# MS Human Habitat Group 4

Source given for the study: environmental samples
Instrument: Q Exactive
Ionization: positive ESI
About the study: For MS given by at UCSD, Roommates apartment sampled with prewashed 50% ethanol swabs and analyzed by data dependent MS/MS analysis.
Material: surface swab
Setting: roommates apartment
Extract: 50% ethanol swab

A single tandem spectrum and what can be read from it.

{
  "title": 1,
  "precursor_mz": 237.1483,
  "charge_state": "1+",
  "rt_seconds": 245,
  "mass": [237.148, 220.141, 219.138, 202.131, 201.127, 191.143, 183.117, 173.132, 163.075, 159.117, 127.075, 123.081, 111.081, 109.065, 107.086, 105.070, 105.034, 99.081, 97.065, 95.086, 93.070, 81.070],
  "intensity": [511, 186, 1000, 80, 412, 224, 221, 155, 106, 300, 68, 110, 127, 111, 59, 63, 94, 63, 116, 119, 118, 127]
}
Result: Composition C14H21O3+; not identified further.
Annotated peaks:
  81.070: C6H9+
  93.070: C7H9+
  95.086: C7H11+
  97.065: C6H9O+
  99.081: C6H11O+
  105.034: C7H5O+
  105.070: C8H9+
  107.086: C8H11+
  109.065: C7H9O+
  111.081: C7H11O+
  127.075: C7H11O2+
  159.117: C12H15+ (loss of C2H6O3)
  163.075: C10H11O2+ (loss of C4H10O)
  173.132: C13H17+ (loss of CH2O2 + H2O)
  183.117: C14H15+ (loss of 3 H2O)
  191.143: C13H19O+ (loss of CH2O2)
  201.127: C14H17O+ (loss of 2 H2O)
  219.138: C14H19O2+ (loss of H2O)
  237.148: C14H21O3+ (precursor)
